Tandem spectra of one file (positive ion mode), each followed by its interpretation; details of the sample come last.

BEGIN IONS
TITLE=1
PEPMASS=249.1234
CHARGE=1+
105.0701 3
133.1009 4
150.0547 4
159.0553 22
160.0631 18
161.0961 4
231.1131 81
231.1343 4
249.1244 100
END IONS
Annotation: Ion C13H17N2O3+, likely [M+H]+ of C13H16N2O3; structure open. It comes off at 3.5 min.
Peaks:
  m/z 105.0701 C8H9+
  m/z 133.1009 C10H13+
  m/z 150.0547 C8H8NO2+ loss of C5H9NO
  m/z 159.0553 C9H7N2O+ loss of C4H10O2
  m/z 160.0631 C9H8N2O+•
  m/z 161.0961 C11H13O+ loss of C2H4N2O2
  m/z 231.1131 C13H15N2O2+ loss of H2O
  m/z 249.1244 C13H17N2O3+ (precursor)

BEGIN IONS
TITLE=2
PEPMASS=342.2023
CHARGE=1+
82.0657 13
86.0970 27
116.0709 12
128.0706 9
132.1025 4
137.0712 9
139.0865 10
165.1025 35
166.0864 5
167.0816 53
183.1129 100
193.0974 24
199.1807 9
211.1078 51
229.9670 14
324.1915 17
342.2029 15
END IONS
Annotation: Ion formula C16H28N3O5+; adduct and structure open. It comes off at 3.6 min.
Peaks:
  m/z 82.0657 C5H8N+
  m/z 86.0970 C5H12N+
  m/z 116.0709 C5H10NO2+
  m/z 128.0706 C6H10NO2+
  m/z 132.1025 C6H14NO2+
  m/z 137.0712 C7H9N2O+
  m/z 139.0865 C7H11N2O+
  m/z 165.1025 C9H13N2O+
  m/z 166.0864 C9H12NO2+
  m/z 167.0816 C8H11N2O2+
  m/z 183.1129 C9H15N2O2+
  m/z 193.0974 C10H13N2O2+
  m/z 199.1807 C11H23N2O+
  m/z 211.1078 C10H15N2O3+
  m/z 324.1915 C16H26N3O4+ loss of H2O
  m/z 342.2029 C16H28N3O5+ (precursor)

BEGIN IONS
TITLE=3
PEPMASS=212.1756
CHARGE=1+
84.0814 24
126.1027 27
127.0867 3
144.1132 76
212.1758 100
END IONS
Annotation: Ion formula C11H22N3O+; adduct and structure open. It comes off at 5.0 min.
Peaks:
  m/z 84.0814 C5H10N+
  m/z 126.1027 C6H12N3+ loss of C5H10O
  m/z 127.0867 C6H11N2O+ loss of C5H11N
  m/z 144.1132 C6H14N3O+ loss of C5H8
  m/z 212.1758 C11H22N3O+ (precursor)

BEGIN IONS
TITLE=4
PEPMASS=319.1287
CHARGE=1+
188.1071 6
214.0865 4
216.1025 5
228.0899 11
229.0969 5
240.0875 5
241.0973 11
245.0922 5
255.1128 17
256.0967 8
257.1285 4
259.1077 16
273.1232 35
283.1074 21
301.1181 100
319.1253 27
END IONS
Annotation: Ion C16H19N2O5+, likely [M+H]+ of C16H18N2O5; structure open. It comes off at 5.0 min.
Peaks:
  m/z 188.1071 C12H14NO+
  m/z 214.0865 C13H12NO2+
  m/z 216.1025 C13H14NO2+
  m/z 228.0899 C13H12N2O2+•
  m/z 229.0969 C13H13N2O2+ loss of C3H6O3
  m/z 240.0875 C11H14NO5+ loss of C5H5N
  m/z 241.0973 C14H13N2O2+ loss of C2H6O3
  m/z 245.0922 C13H13N2O3+ loss of C3H6O2
  m/z 255.1128 C15H15N2O2+ loss of CH2O2 + H2O
  m/z 256.0967 C15H14NO3+ loss of CH5NO2
  m/z 257.1285 C15H17N2O2+ loss of CH2O3
  m/z 259.1077 C14H15N2O3+ loss of C2H4O2
  m/z 273.1232 C15H17N2O3+ loss of CH2O2
  m/z 283.1074 C16H15N2O3+ loss of 2 H2O
  m/z 301.1181 C16H17N2O4+ loss of H2O

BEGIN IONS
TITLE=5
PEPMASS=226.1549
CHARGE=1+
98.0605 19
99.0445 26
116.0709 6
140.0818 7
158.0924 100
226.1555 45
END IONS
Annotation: Ion C11H20N3O2+, likely [M+H]+ of C11H19N3O2; structure open. It comes off at 3.9 min.
Peaks:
  m/z 98.0605 C5H8NO+
  m/z 99.0445 C5H7O2+
  m/z 116.0709 C5H10NO2+
  m/z 140.0818 C6H10N3O+ loss of C5H10O
  m/z 158.0924 C6H12N3O2+ loss of C5H8
  m/z 226.1555 C11H20N3O2+ (precursor)
Ranked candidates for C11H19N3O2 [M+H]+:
  CC(C)=CCNC(=N)NCC=C(C)C(=O)O (in silico), p=11%
  CC(C)=CCN(CC=C(C)C(=O)O)C(=N)N (in silico), p=3%
  something else, p=86%

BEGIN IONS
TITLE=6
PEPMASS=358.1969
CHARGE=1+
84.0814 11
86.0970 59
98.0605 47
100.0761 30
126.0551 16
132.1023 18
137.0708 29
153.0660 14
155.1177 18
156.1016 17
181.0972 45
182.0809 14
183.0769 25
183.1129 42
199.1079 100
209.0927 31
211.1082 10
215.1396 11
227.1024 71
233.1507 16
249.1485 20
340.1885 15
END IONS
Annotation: Ion C16H28N3O6+, likely [M+H]+ of C16H27N3O6; structure open. It comes off at 4.5 min.
Peaks:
  m/z 84.0814 C5H10N+
  m/z 86.0970 C5H12N+
  m/z 98.0605 C5H8NO+
  m/z 100.0761 C5H10NO+
  m/z 126.0551 C6H8NO2+
  m/z 132.1023 C6H14NO2+
  m/z 137.0708 C7H9N2O+
  m/z 153.0660 C7H9N2O2+
  m/z 155.1177 C8H15N2O+
  m/z 156.1016 C8H14NO2+
  m/z 181.0972 C9H13N2O2+
  m/z 182.0809 C9H12NO3+
  m/z 183.0769 C8H11N2O3+
  m/z 183.1129 C9H15N2O2+
  m/z 199.1079 C9H15N2O3+
  m/z 209.0927 C10H13N2O3+
  m/z 211.1082 C10H15N2O3+
  m/z 215.1396 C10H19N2O3+
  m/z 227.1024 C10H15N2O4+
  m/z 233.1507 C10H21N2O4+
  m/z 249.1485 C15H21O3+
  m/z 340.1885 C16H26N3O5+ loss of H2O

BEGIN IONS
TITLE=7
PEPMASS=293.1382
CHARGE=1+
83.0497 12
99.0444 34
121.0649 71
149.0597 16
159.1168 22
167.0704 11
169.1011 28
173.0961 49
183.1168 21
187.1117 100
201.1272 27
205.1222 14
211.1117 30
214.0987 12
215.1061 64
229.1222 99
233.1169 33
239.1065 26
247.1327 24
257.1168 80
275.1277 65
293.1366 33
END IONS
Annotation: Ion formula C16H21O5+; adduct and structure open. It comes off at 5.2 min.
Peaks:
  m/z 83.0497 C5H7O+
  m/z 99.0444 C5H7O2+
  m/z 121.0649 C8H9O+
  m/z 149.0597 C9H9O2+
  m/z 159.1168 C12H15+
  m/z 167.0704 C9H11O3+
  m/z 169.1011 C13H13+
  m/z 173.0961 C12H13O+
  m/z 183.1168 C14H15+
  m/z 187.1117 C13H15O+
  m/z 201.1272 C14H17O+ loss of C2H4O4
  m/z 205.1222 C13H17O2+ loss of C3H4O3
  m/z 211.1117 C15H15O+ loss of CH6O4
  m/z 214.0987 C14H14O2+•
  m/z 229.1222 C15H17O2+ loss of CH2O2 + H2O
  m/z 233.1169 C14H17O3+ loss of C2H4O2
  m/z 239.1065 C16H15O2+ loss of 3 H2O
  m/z 247.1327 C15H19O3+ loss of CH2O2
  m/z 275.1277 C16H19O4+ loss of H2O
  m/z 293.1366 C16H21O5+ (precursor)

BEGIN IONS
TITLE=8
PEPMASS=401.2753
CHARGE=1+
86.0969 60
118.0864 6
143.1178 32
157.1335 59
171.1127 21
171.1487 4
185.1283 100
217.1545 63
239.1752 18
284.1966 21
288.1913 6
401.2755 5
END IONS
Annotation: Ion C19H37N4O5+, likely [M+H]+ of C19H36N4O5; structure open. It comes off at 4.8 min.
Peaks:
  m/z 86.0969 C5H12N+
  m/z 118.0864 C5H12NO2+
  m/z 143.1178 C7H15N2O+
  m/z 157.1335 C8H17N2O+
  m/z 171.1127 C8H15N2O2+
  m/z 171.1487 C9H19N2O+
  m/z 185.1283 C9H17N2O2+
  m/z 217.1545 C10H21N2O3+
  m/z 239.1752 C13H23N2O2+
  m/z 284.1966 C14H26N3O3+
  m/z 401.2755 C19H37N4O5+ (precursor)
Ranked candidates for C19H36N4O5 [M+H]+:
  CC(C)CC(N)C(=O)NC(C)C(=O)NC(C(=O)NC(C(=O)O)C(C)C)C(C)C (in silico), p=14%
  CCC(C)C(N)C(=O)NC(C)C(=O)NC(C(=O)NC(C(=O)O)C(C)C)C(C)C (in silico), p=7%
  CCC(C)C(NC(=O)C(C)N)C(=O)NC(C(=O)NC(C(=O)O)C(C)C)C(C)C, p=7%
  something else, p=72%

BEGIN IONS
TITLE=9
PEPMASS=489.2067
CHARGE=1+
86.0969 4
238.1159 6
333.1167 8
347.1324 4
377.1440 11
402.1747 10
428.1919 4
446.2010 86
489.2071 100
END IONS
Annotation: Unknown. It comes off at 3.4 min.

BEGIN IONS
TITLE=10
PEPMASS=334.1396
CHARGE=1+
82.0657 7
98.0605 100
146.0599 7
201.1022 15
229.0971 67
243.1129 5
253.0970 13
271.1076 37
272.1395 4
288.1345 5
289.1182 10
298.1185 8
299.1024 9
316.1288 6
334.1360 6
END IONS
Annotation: Ion C16H20N3O5+, likely [M+H]+ of C16H19N3O5; structure open. It comes off at 4.3 min.
Peaks:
  m/z 82.0657 C5H8N+
  m/z 98.0605 C5H8NO+
  m/z 146.0599 C9H8NO+
  m/z 201.1022 C12H13N2O+
  m/z 229.0971 C13H13N2O2+
  m/z 243.1129 C14H15N2O2+ loss of C2H5NO3
  m/z 253.0970 C15H13N2O2+ loss of CH7NO3
  m/z 271.1076 C15H15N2O3+ loss of CH5NO2
  m/z 272.1395 C15H18N3O2+ loss of CH2O3
  m/z 288.1345 C15H18N3O3+ loss of CH2O2
  m/z 289.1182 C15H17N2O4+ loss of CH3NO
  m/z 298.1185 C16H16N3O3+ loss of 2 H2O
  m/z 299.1024 C16H15N2O4+ loss of H2O + NH3
  m/z 316.1288 C16H18N3O4+ loss of H2O

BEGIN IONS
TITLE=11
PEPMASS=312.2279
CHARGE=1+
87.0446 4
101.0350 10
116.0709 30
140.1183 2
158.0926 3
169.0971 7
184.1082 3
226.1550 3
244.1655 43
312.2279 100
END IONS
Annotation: Ion C16H30N3O3+, likely [M+H]+ of C16H29N3O3; structure open. It comes off at 4.5 min.
Peaks:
  m/z 87.0446 C4H7O2+
  m/z 101.0350 C3H5N2O2+
  m/z 116.0709 C5H10NO2+
  m/z 140.1183 C7H14N3+
  m/z 158.0926 C6H12N3O2+
  m/z 169.0971 C8H13N2O2+
  m/z 184.1082 C8H14N3O2+
  m/z 226.1550 C11H20N3O2+ loss of C5H10O
  m/z 244.1655 C11H22N3O3+ loss of C5H8
  m/z 312.2279 C16H30N3O3+ (precursor)

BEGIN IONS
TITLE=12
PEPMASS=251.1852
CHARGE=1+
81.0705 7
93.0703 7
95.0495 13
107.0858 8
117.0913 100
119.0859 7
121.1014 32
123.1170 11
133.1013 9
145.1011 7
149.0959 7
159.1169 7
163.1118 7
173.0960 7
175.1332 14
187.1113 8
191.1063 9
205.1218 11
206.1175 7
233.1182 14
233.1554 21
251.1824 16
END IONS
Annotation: Ion C12H27O5+, likely [M+H]+ of C12H26O5; structure open. Class: Organooxygen compounds. It comes off at 4.5 min.
Peaks:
  m/z 81.0705 C6H9+
  m/z 93.0703 C7H9+
  m/z 95.0495 C6H7O+
  m/z 107.0858 C8H11+
  m/z 117.0913 C6H13O2+
  m/z 119.0859 C9H11+
  m/z 121.1014 C9H13+
  m/z 123.1170 C9H15+
  m/z 133.1013 C10H13+
  m/z 149.0959 C10H13O+
  m/z 163.1118 C11H15O+ loss of CH12O4
  m/z 175.1332 C9H19O3+ loss of C3H8O2
Ranked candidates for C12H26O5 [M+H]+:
  Tetrapropylene glycol, CC(O)COC(C)COC(C)COC(C)CO, p=16%
  3-[3-[3-(3-hydroxypropoxy)propoxy]propoxy]propan-1-ol, OCCCOCCCOCCCOCCCO, p=7%
  CC(O)COC(C)COCC(C)OCC(C)O, p=6%
  CC(O)COCC(C)OC(C)COCC(C)O, p=4%
  something else, p=67%

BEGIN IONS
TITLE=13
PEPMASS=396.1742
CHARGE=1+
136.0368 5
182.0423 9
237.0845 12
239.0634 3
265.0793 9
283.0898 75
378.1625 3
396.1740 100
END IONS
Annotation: Ion C16H27N3NaO7+, likely [M+Na]+ of C16H27N3O7; structure open. It comes off at 3.7 min.
Peaks:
  m/z 136.0368 C5H7NNaO2+
  m/z 182.0423 C6H9NNaO4+
  m/z 237.0845 C9H14N2NaO4+
  m/z 265.0793 C10H14N2NaO5+
  m/z 283.0898 C10H16N2NaO6+
  m/z 396.1740 C16H27N3NaO7+ (precursor)

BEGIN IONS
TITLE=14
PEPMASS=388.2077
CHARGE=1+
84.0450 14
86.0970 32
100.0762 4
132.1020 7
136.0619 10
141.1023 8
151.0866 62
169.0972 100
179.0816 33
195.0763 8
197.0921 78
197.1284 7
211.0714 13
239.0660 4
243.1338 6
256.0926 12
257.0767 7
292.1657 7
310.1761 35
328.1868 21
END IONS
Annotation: Ion formula probably C17H30N3O7+. It comes off at 4.6 min.
Peaks:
  m/z 84.0450 C4H6NO+
  m/z 86.0970 C5H12N+
  m/z 100.0762 C5H10NO+
  m/z 132.1020 C6H14NO2+
  m/z 141.1023 C7H13N2O+
  m/z 151.0866 C8H11N2O+
  m/z 169.0972 C8H13N2O2+
  m/z 179.0816 C9H11N2O2+
  m/z 195.0763 C9H11N2O3+
  m/z 197.0921 C9H13N2O3+
  m/z 197.1284 C10H17N2O2+
  m/z 211.0714 C9H11N2O4+
  m/z 243.1338 C11H19N2O4+
  m/z 256.0926 C10H14N3O5+
  m/z 257.0767 C10H13N2O6+
  m/z 292.1657 C15H22N3O3+ loss of C2H8O4
  m/z 310.1761 C15H24N3O4+ loss of C2H6O3
  m/z 328.1868 C15H26N3O5+ loss of C2H4O2

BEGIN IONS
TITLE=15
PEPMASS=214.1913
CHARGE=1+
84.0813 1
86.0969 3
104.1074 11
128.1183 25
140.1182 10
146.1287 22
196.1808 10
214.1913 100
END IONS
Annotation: Ion C11H24N3O+, likely [M+H]+ of C11H23N3O; structure open. It comes off at 4.1 min.
Peaks:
  m/z 84.0813 C5H10N+
  m/z 86.0969 C5H12N+
  m/z 104.1074 C5H14NO+
  m/z 128.1183 C6H14N3+ loss of C5H10O
  m/z 140.1182 C7H14N3+ loss of C4H10O
  m/z 146.1287 C6H16N3O+ loss of C5H8
  m/z 196.1808 C11H22N3+ loss of H2O
  m/z 214.1913 C11H24N3O+ (precursor)

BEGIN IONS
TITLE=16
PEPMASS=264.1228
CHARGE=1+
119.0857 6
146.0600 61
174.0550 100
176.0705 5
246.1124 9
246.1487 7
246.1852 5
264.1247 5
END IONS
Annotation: Ion formula C14H18NO4+; adduct and structure open. It comes off at 4.5 min.
Peaks:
  m/z 119.0857 C9H11+
  m/z 146.0600 C9H8NO+
  m/z 174.0550 C10H8NO2+ loss of C4H10O2
  m/z 176.0705 C10H10NO2+ loss of C4H8O2
  m/z 246.1124 C14H16NO3+ loss of H2O
  m/z 264.1247 C14H18NO4+ (precursor)

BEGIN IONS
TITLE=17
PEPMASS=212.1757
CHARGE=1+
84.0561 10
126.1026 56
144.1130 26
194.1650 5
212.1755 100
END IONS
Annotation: Ion C11H22N3O+, likely [M+H]+ of C11H21N3O; structure open. It comes off at 3.9 min.
Peaks:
  m/z 84.0561 C3H6N3+
  m/z 126.1026 C6H12N3+ loss of C5H10O
  m/z 144.1130 C6H14N3O+ loss of C5H8
  m/z 194.1650 C11H20N3+ loss of H2O
  m/z 212.1755 C11H22N3O+ (precursor)

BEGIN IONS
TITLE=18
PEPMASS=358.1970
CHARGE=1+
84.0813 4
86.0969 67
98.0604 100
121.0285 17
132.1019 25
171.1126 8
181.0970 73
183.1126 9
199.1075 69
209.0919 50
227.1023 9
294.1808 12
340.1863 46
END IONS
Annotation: Ion C16H28N3O6+, likely [M+H]+ of C16H27N3O6; structure open. It comes off at 5.3 min.
Peaks:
  m/z 84.0813 C5H10N+
  m/z 86.0969 C5H12N+
  m/z 98.0604 C5H8NO+
  m/z 121.0285 C7H5O2+
  m/z 132.1019 C6H14NO2+
  m/z 171.1126 C8H15N2O2+
  m/z 181.0970 C9H13N2O2+
  m/z 183.1126 C9H15N2O2+
  m/z 199.1075 C9H15N2O3+
  m/z 209.0919 C10H13N2O3+
  m/z 227.1023 C10H15N2O4+
  m/z 294.1808 C15H24N3O3+ loss of CH2O2 + H2O
  m/z 340.1863 C16H26N3O5+ loss of H2O

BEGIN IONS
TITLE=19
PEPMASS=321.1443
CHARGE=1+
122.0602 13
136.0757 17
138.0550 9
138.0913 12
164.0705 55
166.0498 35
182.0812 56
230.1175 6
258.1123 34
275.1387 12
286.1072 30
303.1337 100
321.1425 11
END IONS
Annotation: Ion C16H21N2O5+, likely [M+H]+ of C16H20N2O5; structure open. It comes off at 4.4 min.
Peaks:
  m/z 122.0602 C7H8NO+
  m/z 136.0757 C8H10NO+
  m/z 138.0550 C7H8NO2+
  m/z 138.0913 C8H12NO+
  m/z 164.0705 C9H10NO2+
  m/z 166.0498 C8H8NO3+
  m/z 182.0812 C9H12NO3+
  m/z 230.1175 C14H16NO2+ loss of C2H5NO3
  m/z 258.1123 C15H16NO3+ loss of CH5NO2
  m/z 275.1387 C15H19N2O3+ loss of CH2O2
  m/z 286.1072 C16H16NO4+ loss of H2O + NH3
  m/z 303.1337 C16H19N2O4+ loss of H2O
  m/z 321.1425 C16H21N2O5+ (precursor)

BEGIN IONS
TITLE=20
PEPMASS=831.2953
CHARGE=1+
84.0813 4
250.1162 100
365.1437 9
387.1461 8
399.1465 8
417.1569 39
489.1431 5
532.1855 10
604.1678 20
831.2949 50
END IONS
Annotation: No confident match or formula. It comes off at 4.3 min.

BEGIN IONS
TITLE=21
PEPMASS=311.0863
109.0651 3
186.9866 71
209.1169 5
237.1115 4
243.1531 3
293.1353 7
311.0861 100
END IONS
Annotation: Not annotated. It comes off at 4.2 min.

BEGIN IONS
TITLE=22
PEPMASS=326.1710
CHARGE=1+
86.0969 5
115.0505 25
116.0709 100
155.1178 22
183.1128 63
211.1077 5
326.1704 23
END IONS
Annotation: Ion formula C15H24N3O5+; adduct and structure open. Class: Carboxylic acids and derivatives. It comes off at 5.1 min.
Peaks:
  m/z 86.0969 C5H12N+
  m/z 115.0505 C4H7N2O2+
  m/z 116.0709 C5H10NO2+
  m/z 155.1178 C8H15N2O+
  m/z 183.1128 C9H15N2O2+
  m/z 211.1077 C10H15N2O3+
  m/z 326.1704 C15H24N3O5+ (precursor)
Ranked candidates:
  Glu-Val-Pro, CC(C)C(NC(=O)C(N)CCC(=O)O)C(=O)N1CCCC1C(=O)O as [M+H-H2O]+, p=10%
  CC(C)C(NC(=O)C1CCC(=O)N1)C(=O)N1CCCC1C(=O)O as [M+H]+ (in silico), p=7%
  something else, p=83%

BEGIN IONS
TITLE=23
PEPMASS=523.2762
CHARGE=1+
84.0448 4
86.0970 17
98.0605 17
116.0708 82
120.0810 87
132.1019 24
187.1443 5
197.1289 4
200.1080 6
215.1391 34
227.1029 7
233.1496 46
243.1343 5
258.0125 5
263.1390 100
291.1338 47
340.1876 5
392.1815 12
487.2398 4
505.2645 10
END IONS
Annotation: Ion C25H39N4O8+, likely [M+H]+ of C25H38N4O8; structure open. It comes off at 4.4 min.
Peaks:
  m/z 84.0448 C4H6NO+
  m/z 86.0970 C5H12N+
  m/z 98.0605 C5H8NO+
  m/z 116.0708 C5H10NO2+
  m/z 120.0810 C8H10N+
  m/z 132.1019 C6H14NO2+
  m/z 187.1443 C9H19N2O2+
  m/z 197.1289 C10H17N2O2+
  m/z 200.1080 C13H14NO+
  m/z 215.1391 C10H19N2O3+
  m/z 227.1029 C10H15N2O4+
  m/z 233.1496 C10H21N2O4+
  m/z 243.1343 C11H19N2O4+
  m/z 263.1390 C14H19N2O3+
  m/z 291.1338 C15H19N2O4+
  m/z 340.1876 C16H26N3O5+
  m/z 392.1815 C19H26N3O6+

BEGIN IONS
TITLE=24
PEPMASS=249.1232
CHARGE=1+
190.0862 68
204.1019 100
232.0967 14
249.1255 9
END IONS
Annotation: Ion C13H17N2O3+, likely [M+H]+ of C13H16N2O3; structure open. It comes off at 4.9 min.
Peaks:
  m/z 190.0862 C11H12NO2+ loss of C2H5NO
  m/z 204.1019 C12H14NO2+ loss of CH3NO
  m/z 232.0967 C13H14NO3+ loss of NH3
  m/z 249.1255 C13H17N2O3+ (precursor)
Ranked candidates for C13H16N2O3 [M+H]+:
  2-(5-methoxy-1,3-dimethyl-2-oxoindol-3-yl)acetamide, COc1ccc2c(c1)C(C)(CC(N)=O)C(=O)N2C, p=30%
  something else, p=70%

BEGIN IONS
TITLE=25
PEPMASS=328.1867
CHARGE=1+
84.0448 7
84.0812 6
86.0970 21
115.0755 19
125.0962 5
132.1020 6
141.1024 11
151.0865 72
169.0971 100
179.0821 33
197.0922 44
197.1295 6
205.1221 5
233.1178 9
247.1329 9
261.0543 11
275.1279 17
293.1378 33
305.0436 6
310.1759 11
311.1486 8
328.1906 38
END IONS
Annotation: Ion formula C15H26N3O5+; adduct and structure open. Class: Carboxylic acids and derivatives. It comes off at 4.6 min.
Peaks:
  m/z 84.0448 C4H6NO+
  m/z 84.0812 C5H10N+
  m/z 86.0970 C5H12N+
  m/z 115.0755 C6H11O2+
  m/z 125.0962 C8H13O+
  m/z 132.1020 C6H14NO2+
  m/z 141.1024 C7H13N2O+
  m/z 151.0865 C8H11N2O+
  m/z 169.0971 C8H13N2O2+
  m/z 179.0821 C9H11N2O2+
  m/z 197.0922 C9H13N2O3+
  m/z 197.1295 C10H17N2O2+
  m/z 205.1221 C13H17O2+
  m/z 233.1178 C14H17O3+ loss of CH9N3O2
  m/z 310.1759 C15H24N3O4+ loss of H2O
  m/z 328.1906 C15H26N3O5+ (precursor)

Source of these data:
Source given for the study: environmental samples
Instrument: Q Exactive
Preparation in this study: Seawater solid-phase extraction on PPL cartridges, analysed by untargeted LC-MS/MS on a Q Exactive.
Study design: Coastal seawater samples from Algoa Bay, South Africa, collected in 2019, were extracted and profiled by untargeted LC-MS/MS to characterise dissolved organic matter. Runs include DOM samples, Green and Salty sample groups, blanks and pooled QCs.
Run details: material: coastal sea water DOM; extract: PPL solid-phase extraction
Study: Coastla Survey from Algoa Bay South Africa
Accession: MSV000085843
